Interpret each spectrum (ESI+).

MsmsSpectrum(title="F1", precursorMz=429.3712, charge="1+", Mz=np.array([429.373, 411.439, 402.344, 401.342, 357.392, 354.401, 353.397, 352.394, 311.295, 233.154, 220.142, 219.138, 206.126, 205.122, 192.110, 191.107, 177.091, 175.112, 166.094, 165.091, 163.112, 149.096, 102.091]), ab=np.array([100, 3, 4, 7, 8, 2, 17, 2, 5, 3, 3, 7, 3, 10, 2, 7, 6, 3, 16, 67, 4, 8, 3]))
Ion formula C29H49O2+; adduct and structure open. Class: Prenol lipids. (p = 0.92). Eluted at 2788 s.
Structure candidates for C29H48O2 [M+H]+, most likely first: 0.30 CC(C)=CCCC(C)CCCC(C)CCCC1(C)CCc2c(C)c(O)c(C)c(C)c2O1; 0.03 Cc1c(C)c2c(c(C)c1O)CCC(C)(CCCC(C)CCCC(C)CCC1CC1C)O2; 0.67 none of these
Annotated peaks: 149.096 C10H13O+; 163.112 C11H15O+; 165.091 C10H13O2+; 177.091 C11H13O2+; 191.107 C12H15O2+; 205.122 C13H17O2+; 219.138 C14H19O2+; 233.154 C15H21O2+; 311.295 C20H39O2+; 401.342 C27H45O2+ (C2H4 lost); 429.373 C29H49O2+ precursor

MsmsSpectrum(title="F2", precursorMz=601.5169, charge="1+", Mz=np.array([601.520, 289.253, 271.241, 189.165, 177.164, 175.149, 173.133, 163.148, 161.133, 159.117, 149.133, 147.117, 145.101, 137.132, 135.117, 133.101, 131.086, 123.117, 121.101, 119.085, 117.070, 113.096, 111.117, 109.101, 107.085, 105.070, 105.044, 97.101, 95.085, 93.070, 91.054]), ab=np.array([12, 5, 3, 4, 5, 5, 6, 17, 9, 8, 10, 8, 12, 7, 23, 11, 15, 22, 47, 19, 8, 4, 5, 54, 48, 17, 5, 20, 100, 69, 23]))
Likely formula C39H70O5 ([M+H-H2O]+, ion C39H69O4+). Class: Glycerolipids. (p = 0.96). Eluted at 2807 s.
Annotated peaks: 91.054 C7H7+; 93.070 C7H9+; 95.085 C7H11+; 97.101 C7H13+; 105.070 C8H9+; 107.085 C8H11+; 109.101 C8H13+; 111.117 C8H15+; 117.070 C9H9+; 119.085 C9H11+; 121.101 C9H13+; 123.117 C9H15+; 131.086 C10H11+; 133.101 C10H13+; 135.117 C10H15+; 137.132 C10H17+; 145.101 C11H13+; 147.117 C11H15+; 149.133 C11H17+; 159.117 C12H15+; 161.133 C12H17+; 163.148 C12H19+; 173.133 C13H17+; 175.149 C13H19+; 177.164 C13H21+; 289.253 C20H33O+; 601.520 C39H69O4+ precursor

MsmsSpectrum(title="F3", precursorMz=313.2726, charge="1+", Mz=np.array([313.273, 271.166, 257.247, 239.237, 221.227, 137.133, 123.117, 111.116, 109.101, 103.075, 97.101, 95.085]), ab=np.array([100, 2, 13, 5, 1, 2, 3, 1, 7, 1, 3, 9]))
Ion formula C19H37O3+; adduct and structure open. Class: Glycerolipids. (p = 1.00). Eluted at 2846 s.
Annotated peaks: 95.085 C7H11+; 97.101 C7H13+; 103.075 C5H11O2+; 109.101 C8H13+; 111.116 C8H15+; 123.117 C9H15+; 137.133 C10H17+; 221.227 C16H29+ (C3H8O3 lost); 239.237 C16H31O+ (C3H6O2 lost); 257.247 C16H33O2+ (C3H4O lost); 313.273 C19H37O3+ precursor

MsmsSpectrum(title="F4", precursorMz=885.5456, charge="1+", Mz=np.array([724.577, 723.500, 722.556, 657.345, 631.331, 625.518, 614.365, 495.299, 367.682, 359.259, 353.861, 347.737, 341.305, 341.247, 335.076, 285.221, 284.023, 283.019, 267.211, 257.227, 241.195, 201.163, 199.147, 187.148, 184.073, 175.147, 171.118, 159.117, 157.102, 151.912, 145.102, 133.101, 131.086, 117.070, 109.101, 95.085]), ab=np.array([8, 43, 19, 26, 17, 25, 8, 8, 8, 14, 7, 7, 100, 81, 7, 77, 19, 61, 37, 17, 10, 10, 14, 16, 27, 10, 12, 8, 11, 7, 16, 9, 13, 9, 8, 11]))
Likely formula C47H81O13P ([M+H]+, ion C47H82O13P+). Class: Glycerophospholipids. (p = 0.92). Eluted at 2856 s.
Annotated peaks: 95.085 C7H11+; 109.101 C8H13+; 117.070 C9H9+; 131.086 C10H11+; 133.101 C10H13+; 145.102 C11H13+; 157.102 C12H13+; 159.117 C12H15+; 175.147 C13H19+; 184.073 C9H12O4+•; 187.148 C14H19+; 199.147 C15H19+; 241.195 C18H25+; 257.227 C19H29+; 267.211 C20H27+; 285.221 C20H29O+; 335.076 C16H15O8+; 341.305 C21H41O3+; 359.259 C23H35O3+

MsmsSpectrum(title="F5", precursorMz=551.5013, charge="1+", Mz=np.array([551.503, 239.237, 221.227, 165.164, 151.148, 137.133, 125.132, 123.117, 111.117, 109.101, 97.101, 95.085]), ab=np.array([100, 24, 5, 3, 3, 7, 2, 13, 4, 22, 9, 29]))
Ion formula C35H67O4+; adduct and structure open. Class: Glycerolipids. (p = 1.00). Eluted at 2870 s.
Annotated peaks: 95.085 C7H11+; 97.101 C7H13+; 109.101 C8H13+; 111.117 C8H15+; 123.117 C9H15+; 125.132 C9H17+; 137.133 C10H17+; 151.148 C11H19+; 165.164 C12H21+; 221.227 C16H29+; 239.237 C16H31O+; 551.503 C35H67O4+ precursor

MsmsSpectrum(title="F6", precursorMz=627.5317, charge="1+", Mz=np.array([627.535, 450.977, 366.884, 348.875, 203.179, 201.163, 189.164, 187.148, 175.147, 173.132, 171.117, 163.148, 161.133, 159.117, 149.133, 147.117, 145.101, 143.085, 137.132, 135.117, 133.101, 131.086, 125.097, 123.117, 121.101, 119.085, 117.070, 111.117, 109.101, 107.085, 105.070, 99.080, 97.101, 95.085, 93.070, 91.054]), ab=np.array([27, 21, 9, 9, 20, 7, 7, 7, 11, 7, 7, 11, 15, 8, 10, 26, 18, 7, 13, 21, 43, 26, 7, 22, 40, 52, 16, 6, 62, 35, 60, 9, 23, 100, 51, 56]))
Likely formula C41H72O5 ([M+H-H2O]+, ion C41H71O4+). Class: Glycerolipids. (p = 0.96). Eluted at 2925 s.
Annotated peaks: 91.054 C7H7+; 93.070 C7H9+; 95.085 C7H11+; 97.101 C7H13+; 99.080 C6H11O+; 105.070 C8H9+; 107.085 C8H11+; 109.101 C8H13+; 111.117 C8H15+; 117.070 C9H9+; 119.085 C9H11+; 121.101 C9H13+; 123.117 C9H15+; 125.097 C8H13O+; 131.086 C10H11+; 133.101 C10H13+; 135.117 C10H15+; 137.132 C10H17+; 143.085 C11H11+; 145.101 C11H13+; 147.117 C11H15+; 149.133 C11H17+; 159.117 C12H15+; 161.133 C12H17+; 163.148 C12H19+; 171.117 C13H15+; 173.132 C13H17+; 175.147 C13H19+; 187.148 C14H19+; 189.164 C14H21+; 201.163 C15H21+; 203.179 C15H23+; 627.535 C41H71O4+ precursor

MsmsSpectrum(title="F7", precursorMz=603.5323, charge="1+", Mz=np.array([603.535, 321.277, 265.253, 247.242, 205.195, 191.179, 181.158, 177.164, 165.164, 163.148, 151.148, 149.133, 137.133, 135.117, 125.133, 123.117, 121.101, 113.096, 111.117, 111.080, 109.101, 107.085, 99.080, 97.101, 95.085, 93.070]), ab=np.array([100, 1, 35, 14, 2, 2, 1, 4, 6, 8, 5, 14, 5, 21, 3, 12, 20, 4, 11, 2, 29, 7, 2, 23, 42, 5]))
Likely formula C39H72O5 ([M+H-H2O]+, ion C39H71O4+). Class: Glycerolipids. (p = 0.96). Eluted at 2949 s.
Annotated peaks: 93.070 C7H9+; 95.085 C7H11+; 97.101 C7H13+; 99.080 C6H11O+; 107.085 C8H11+; 109.101 C8H13+; 111.080 C7H11O+; 111.117 C8H15+; 113.096 C7H13O+; 121.101 C9H13+; 123.117 C9H15+; 125.133 C9H17+; 135.117 C10H15+; 137.133 C10H17+; 149.133 C11H17+; 151.148 C11H19+; 163.148 C12H19+; 165.164 C12H21+; 177.164 C13H21+; 191.179 C14H23+; 247.242 C18H31+; 265.253 C18H33O+; 603.535 C39H71O4+ precursor

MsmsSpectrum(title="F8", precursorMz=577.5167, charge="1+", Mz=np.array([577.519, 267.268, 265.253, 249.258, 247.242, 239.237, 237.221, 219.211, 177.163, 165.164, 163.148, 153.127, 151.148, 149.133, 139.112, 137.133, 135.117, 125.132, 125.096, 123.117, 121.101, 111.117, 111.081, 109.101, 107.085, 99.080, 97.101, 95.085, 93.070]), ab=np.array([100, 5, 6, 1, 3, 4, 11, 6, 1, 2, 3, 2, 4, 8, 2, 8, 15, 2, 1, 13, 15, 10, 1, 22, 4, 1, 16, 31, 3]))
Ion formula C37H69O4+; adduct and structure open. Class: Glycerolipids. (p = 1.00). Eluted at 2969 s.
Annotated peaks: 93.070 C7H9+; 95.085 C7H11+; 97.101 C7H13+; 99.080 C6H11O+; 107.085 C8H11+; 109.101 C8H13+; 111.117 C8H15+; 121.101 C9H13+; 123.117 C9H15+; 125.096 C8H13O+; 125.132 C9H17+; 135.117 C10H15+; 137.133 C10H17+; 139.112 C9H15O+; 149.133 C11H17+; 151.148 C11H19+; 153.127 C10H17O+; 163.148 C12H19+; 165.164 C12H21+; 177.163 C13H21+; 219.211 C16H27+; 237.221 C16H29O+; 239.237 C16H31O+; 247.242 C18H31+; 249.258 C18H33+; 265.253 C18H33O+; 267.268 C18H35O+; 577.519 C37H69O4+ precursor

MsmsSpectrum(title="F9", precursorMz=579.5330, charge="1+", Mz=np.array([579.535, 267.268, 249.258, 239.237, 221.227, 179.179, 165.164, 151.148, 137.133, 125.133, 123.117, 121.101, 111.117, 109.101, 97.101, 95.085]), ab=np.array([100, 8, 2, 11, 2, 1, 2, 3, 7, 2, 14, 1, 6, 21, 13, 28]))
Ion formula C37H71O4+; adduct and structure open. Class: Glycerolipids. (p = 1.00). Eluted at 3130 s.
Annotated peaks: 95.085 C7H11+; 97.101 C7H13+; 109.101 C8H13+; 111.117 C8H15+; 123.117 C9H15+; 125.133 C9H17+; 137.133 C10H17+; 151.148 C11H19+; 165.164 C12H21+; 221.227 C16H29+; 239.237 C16H31O+; 249.258 C18H33+; 267.268 C18H35O+; 579.535 C37H71O4+ precursor

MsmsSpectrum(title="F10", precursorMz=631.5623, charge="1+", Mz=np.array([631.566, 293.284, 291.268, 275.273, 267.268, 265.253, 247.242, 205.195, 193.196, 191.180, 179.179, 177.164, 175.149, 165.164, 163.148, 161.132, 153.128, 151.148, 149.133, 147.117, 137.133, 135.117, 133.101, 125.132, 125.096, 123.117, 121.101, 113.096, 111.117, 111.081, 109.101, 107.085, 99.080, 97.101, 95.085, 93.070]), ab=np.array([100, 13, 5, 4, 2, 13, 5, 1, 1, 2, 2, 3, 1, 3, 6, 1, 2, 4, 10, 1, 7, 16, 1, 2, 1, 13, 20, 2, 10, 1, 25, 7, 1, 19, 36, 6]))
Ion formula probably C41H75O4+. Eluted at 3195 s.
Annotated peaks: 93.070 C7H9+; 95.085 C7H11+; 97.101 C7H13+; 107.085 C8H11+; 109.101 C8H13+; 111.117 C8H15+; 113.096 C7H13O+; 121.101 C9H13+; 123.117 C9H15+; 125.132 C9H17+; 135.117 C10H15+; 137.133 C10H17+; 149.133 C11H17+; 151.148 C11H19+; 153.128 C10H17O+; 163.148 C12H19+; 165.164 C12H21+; 177.164 C13H21+; 179.179 C13H23+; 191.180 C14H23+; 247.242 C18H31+; 265.253 C18H33O+; 267.268 C18H35O+; 275.273 C20H35+; 291.268 C20H35O+; 293.284 C20H37O+; 631.566 C41H75O4+ precursor

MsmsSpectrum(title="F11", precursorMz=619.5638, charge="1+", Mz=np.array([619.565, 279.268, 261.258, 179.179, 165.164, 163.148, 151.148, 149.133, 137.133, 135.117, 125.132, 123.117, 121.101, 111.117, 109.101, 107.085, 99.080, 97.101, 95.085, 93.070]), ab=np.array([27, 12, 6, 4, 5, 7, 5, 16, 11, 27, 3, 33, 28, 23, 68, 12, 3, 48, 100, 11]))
Likely formula C40H76O5 ([M+H-H2O]+, ion C40H75O4+). Class: Glycerolipids. (p = 0.92). Eluted at 3260 s.
Annotated peaks: 93.070 C7H9+; 95.085 C7H11+; 97.101 C7H13+; 107.085 C8H11+; 109.101 C8H13+; 111.117 C8H15+; 121.101 C9H13+; 123.117 C9H15+; 135.117 C10H15+; 137.133 C10H17+; 149.133 C11H17+; 151.148 C11H19+; 163.148 C12H19+; 165.164 C12H21+; 261.258 C19H33+; 279.268 C19H35O+; 619.565 C40H75O4+ precursor

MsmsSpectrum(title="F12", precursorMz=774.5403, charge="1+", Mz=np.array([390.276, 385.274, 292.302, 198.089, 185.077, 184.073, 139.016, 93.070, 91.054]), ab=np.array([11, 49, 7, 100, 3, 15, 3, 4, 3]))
Ion formula C45H77NO7P+; adduct and structure open. Class: Glycerophospholipids. (p = 0.91). Eluted at 3313 s.
Annotated peaks: 184.073 C5H15NO4P+; 198.089 C6H17NO4P+; 385.274 C25H37O3+; 390.276 C20H41NO4P+

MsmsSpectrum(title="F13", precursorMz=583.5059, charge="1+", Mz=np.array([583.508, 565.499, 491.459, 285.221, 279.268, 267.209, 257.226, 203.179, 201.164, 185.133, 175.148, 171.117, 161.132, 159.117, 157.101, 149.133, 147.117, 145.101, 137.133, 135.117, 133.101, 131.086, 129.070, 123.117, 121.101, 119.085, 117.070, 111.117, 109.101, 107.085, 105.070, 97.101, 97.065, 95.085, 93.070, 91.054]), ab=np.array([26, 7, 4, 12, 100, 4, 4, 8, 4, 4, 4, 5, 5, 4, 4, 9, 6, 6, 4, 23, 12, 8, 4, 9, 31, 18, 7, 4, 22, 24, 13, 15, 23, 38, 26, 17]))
Ion formula probably C39H67O3+. (p = 0.51). Eluted at 3318 s.
Annotated peaks: 91.054 C7H7+; 93.070 C7H9+; 95.085 C7H11+; 97.065 C6H9O+; 97.101 C7H13+; 105.070 C8H9+; 107.085 C8H11+; 109.101 C8H13+; 111.117 C8H15+; 117.070 C9H9+; 119.085 C9H11+; 121.101 C9H13+; 123.117 C9H15+; 131.086 C10H11+; 133.101 C10H13+; 135.117 C10H15+; 145.101 C11H13+; 147.117 C11H15+; 149.133 C11H17+; 157.101 C12H13+; 159.117 C12H15+; 161.132 C12H17+; 171.117 C13H15+; 175.148 C13H19+; 185.133 C14H17+; 203.179 C15H23+; 279.268 C19H35O+; 285.221 C20H29O+; 565.499 C39H65O2+ (H2O lost); 583.508 C39H67O3+ precursor

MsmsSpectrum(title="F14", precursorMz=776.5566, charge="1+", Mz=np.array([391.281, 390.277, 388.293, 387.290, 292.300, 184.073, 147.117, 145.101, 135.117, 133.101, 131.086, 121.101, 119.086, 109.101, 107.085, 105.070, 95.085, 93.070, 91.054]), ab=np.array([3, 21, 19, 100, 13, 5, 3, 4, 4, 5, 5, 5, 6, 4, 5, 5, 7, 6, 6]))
Ion formula C45H79NO7P+; adduct and structure open. Class: Glycerophospholipids. (p = 1.00). Eluted at 3348 s.
Annotated peaks: 91.054 C7H7+; 93.070 C7H9+; 95.085 C7H11+; 105.070 C8H9+; 107.085 C8H11+; 109.101 C8H13+; 119.086 C9H11+; 121.101 C9H13+; 131.086 C10H11+; 133.101 C10H13+; 184.073 C5H15NO4P+; 292.300 C20H38N+; 387.290 C25H39O3+; 390.277 C20H41NO4P+

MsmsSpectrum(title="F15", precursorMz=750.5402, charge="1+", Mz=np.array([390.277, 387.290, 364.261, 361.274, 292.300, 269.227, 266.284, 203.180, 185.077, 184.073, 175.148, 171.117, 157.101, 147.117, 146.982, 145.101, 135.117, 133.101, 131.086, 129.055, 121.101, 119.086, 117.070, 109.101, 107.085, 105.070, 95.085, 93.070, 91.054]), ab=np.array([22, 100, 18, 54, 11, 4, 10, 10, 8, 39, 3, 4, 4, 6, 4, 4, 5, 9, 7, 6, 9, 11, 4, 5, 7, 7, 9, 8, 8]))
Ion formula C43H77NO7P+; adduct and structure open. Class: Glycerophospholipids. (p = 1.00). Eluted at 3357 s.
Annotated peaks: 91.054 C7H7+; 93.070 C7H9+; 95.085 C7H11+; 105.070 C8H9+; 107.085 C8H11+; 109.101 C8H13+; 119.086 C9H11+; 121.101 C9H13+; 129.055 C6H9O3+; 131.086 C10H11+; 133.101 C10H13+; 135.117 C10H15+; 145.101 C11H13+; 147.117 C11H15+; 184.073 C5H15NO4P+; 203.180 C15H23+; 266.284 C18H36N+; 269.227 C20H29+; 292.300 C20H38N+; 361.274 C23H37O3+; 364.261 C18H39NO4P+; 387.290 C25H39O3+; 390.277 C20H41NO4P+

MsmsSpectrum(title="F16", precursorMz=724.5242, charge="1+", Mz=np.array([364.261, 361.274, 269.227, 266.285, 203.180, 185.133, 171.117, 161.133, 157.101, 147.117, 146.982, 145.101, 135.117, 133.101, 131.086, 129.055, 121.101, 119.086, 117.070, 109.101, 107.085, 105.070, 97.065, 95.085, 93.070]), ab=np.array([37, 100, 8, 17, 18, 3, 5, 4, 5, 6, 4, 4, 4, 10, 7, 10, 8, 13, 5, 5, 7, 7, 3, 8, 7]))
Ion formula C41H75NO7P+; adduct and structure open. Class: Glycerophospholipids. (p = 1.00). Eluted at 3357 s.
Annotated peaks: 93.070 C7H9+; 95.085 C7H11+; 105.070 C8H9+; 107.085 C8H11+; 109.101 C8H13+; 117.070 C9H9+; 119.086 C9H11+; 121.101 C9H13+; 129.055 C6H9O3+; 131.086 C10H11+; 133.101 C10H13+; 135.117 C10H15+; 145.101 C11H13+; 147.117 C11H15+; 157.101 C12H13+; 161.133 C12H17+; 171.117 C13H15+; 203.180 C15H23+; 266.285 C18H36N+; 269.227 C20H29+; 361.274 C23H37O3+; 364.261 C18H39NO4P+

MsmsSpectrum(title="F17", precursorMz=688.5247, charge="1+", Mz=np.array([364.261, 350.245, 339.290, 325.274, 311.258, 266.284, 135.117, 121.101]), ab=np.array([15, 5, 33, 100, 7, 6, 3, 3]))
Likely formula C38H74NO7P ([M+H]+, ion C38H75NO7P+). Class: Glycerophospholipids. (p = 1.00). Eluted at 3379 s.
Annotated peaks: 266.284 C18H36N+; 311.258 C19H35O3+; 325.274 C20H37O3+; 339.290 C21H39O3+; 350.245 C17H37NO4P+; 364.261 C18H39NO4P+

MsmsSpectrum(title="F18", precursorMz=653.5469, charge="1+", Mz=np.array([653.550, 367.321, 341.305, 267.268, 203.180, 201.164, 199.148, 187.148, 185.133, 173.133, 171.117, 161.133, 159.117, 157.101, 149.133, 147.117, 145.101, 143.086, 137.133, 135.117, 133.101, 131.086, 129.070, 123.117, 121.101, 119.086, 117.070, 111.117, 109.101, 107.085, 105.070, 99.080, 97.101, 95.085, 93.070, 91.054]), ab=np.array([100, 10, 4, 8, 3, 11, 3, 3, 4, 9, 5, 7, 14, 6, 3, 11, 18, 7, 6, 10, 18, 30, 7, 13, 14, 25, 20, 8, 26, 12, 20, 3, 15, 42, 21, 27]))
Ion formula C43H73O4+; adduct and structure open. Class: Glycerolipids. (p = 0.98). Eluted at 3417 s.
Annotated peaks: 91.054 C7H7+; 93.070 C7H9+; 95.085 C7H11+; 97.101 C7H13+; 99.080 C6H11O+; 105.070 C8H9+; 107.085 C8H11+; 109.101 C8H13+; 111.117 C8H15+; 117.070 C9H9+; 119.086 C9H11+; 121.101 C9H13+; 123.117 C9H15+; 129.070 C10H9+; 131.086 C10H11+; 133.101 C10H13+; 135.117 C10H15+; 137.133 C10H17+; 143.086 C11H11+; 145.101 C11H13+; 147.117 C11H15+; 149.133 C11H17+; 157.101 C12H13+; 159.117 C12H15+; 161.133 C12H17+; 171.117 C13H15+; 173.133 C13H17+; 185.133 C14H17+; 187.148 C14H19+; 199.148 C15H19+; 201.164 C15H21+; 203.180 C15H23+; 267.268 C18H35O+; 341.305 C21H41O3+; 367.321 C23H43O3+; 653.550 C43H73O4+ precursor

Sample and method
Sample origin: Homo sapiens
Mass spectrometer: LTQ Orbitrap Velos
Study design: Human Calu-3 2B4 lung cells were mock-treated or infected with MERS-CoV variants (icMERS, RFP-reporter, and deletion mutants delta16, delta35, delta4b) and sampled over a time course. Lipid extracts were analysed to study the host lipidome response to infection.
Time: 0 hours
Treatment: icMERS-CoV infection
Material: Calu-3 2B4 cells
Method: lipidomics, positive mode
Project: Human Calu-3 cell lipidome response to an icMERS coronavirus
